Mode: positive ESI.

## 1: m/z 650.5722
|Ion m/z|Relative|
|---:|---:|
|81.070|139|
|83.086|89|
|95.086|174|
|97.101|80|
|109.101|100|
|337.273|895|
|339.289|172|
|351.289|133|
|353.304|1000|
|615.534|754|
DG 18:2_19:1, C40H72O5, [M+NH4]+; diacylglycerol by its class-specific fragments. tR 695 s. Energy setting: 25.

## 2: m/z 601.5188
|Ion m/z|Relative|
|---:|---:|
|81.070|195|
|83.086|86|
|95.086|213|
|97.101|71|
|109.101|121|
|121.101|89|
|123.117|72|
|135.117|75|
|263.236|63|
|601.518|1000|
Ion C39H69O4+, likely [M+H-H2O]+ of C39H70O5; structure open. Class: Glycerolipids. (p = 0.95). tR 695 s. Energy setting: 25.

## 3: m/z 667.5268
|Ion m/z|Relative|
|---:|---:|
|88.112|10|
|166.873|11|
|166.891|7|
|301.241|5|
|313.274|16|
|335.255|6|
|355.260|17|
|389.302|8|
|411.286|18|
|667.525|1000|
Ion C41H72NaO5+, likely [M+Na]+ of C41H72O5; structure open. Class: Glycerolipids. (p = 0.97). tR 697 s. Energy setting: 25.

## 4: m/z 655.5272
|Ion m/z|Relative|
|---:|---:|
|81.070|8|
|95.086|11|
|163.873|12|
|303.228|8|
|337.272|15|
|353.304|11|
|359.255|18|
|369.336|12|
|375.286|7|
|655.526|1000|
Ion formula probably C40H72NaO5+. tR 697 s. Energy setting: 25.

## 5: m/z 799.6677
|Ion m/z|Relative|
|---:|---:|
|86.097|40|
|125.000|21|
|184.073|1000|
[M+H]+ of SM 41:2;O2, C46H91N2O6P. (p = 0.97). tR 698 s. Energy setting: 25.

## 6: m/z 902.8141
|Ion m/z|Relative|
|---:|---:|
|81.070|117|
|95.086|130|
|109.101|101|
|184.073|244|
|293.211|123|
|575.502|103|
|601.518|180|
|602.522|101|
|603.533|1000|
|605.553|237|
Level 3: TG 54:3 | C57H104O6 | [M+NH4]+. Only the total of carbons and double bonds is known. tR 694 s. Energy setting: 25.

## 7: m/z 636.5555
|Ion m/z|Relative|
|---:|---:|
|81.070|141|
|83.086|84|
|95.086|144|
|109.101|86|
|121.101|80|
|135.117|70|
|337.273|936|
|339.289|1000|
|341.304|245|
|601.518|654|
DG 18:1_18:2, C39H70O5, [M+NH4]+; diacylglycerol by its class-specific fragments. tR 694 s. Energy setting: 25.

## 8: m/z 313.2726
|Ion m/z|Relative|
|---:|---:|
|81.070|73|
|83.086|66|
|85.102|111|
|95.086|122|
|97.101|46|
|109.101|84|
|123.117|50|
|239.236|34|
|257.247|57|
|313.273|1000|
Composition C19H37O3+; not identified further. Class: Glycerolipids. Possibly formed in the source. (p = 1.00). tR 696 s. Energy setting: 25.

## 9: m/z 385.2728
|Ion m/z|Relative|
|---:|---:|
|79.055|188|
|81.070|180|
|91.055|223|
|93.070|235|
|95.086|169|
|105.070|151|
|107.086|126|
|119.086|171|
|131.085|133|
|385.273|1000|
Composition C25H37O3+; not identified further. (p = 1.00). tR 694 s. Energy setting: 25.

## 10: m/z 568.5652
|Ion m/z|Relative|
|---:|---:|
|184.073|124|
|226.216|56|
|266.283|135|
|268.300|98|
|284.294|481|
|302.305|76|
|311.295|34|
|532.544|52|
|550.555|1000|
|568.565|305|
C36H73NO3, seen as [M+H]+: Cer 36:0;O2. Only the total of carbons and double bonds is known. (ceramide). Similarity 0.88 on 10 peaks. tR 696 s. Energy setting: 25.

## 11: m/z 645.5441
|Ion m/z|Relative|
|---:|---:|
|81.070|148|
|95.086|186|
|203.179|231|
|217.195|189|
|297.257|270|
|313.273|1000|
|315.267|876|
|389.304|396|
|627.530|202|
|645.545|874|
Assigned ions: 389.304 C25H41O3+, 315.267 C22H35O+, 313.273 C19H37O3+, 297.257 C22H33+, 217.195 C16H25+, 203.179 C15H23+. Ion C41H73O5+, likely [M+H]+ of C41H72O5; structure open. Class: Glycerolipids. (p = 0.96). tR 694 s. Energy setting: 25.

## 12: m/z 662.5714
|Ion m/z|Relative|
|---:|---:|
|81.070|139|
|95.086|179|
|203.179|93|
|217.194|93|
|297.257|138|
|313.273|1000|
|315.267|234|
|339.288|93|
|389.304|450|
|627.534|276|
Peaks explained: 389.304 C25H41O3+, 313.273 C19H37O3+. Fragments are those of a diacylglycerol. Mass fits DG 16:0_22:4, C41H72O5, as [M+NH4]+. tR 695 s. Energy setting: 25.

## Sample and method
Source: Mus musculus
Mass spectrometer: Thermo Q Exactive Plus Orbitrap
Study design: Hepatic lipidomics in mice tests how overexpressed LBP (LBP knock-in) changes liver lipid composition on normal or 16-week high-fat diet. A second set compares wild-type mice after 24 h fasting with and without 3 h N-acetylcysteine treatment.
Sample metadata: treatment: 24 h fasting, no NAC; method: positive mode, reversed phase C18; material: liver; genotype: wild type; chromatography: Reversed phase; ACQUITY UPLC CSH C18 (100 x 2.1mm,1.7um)
Project: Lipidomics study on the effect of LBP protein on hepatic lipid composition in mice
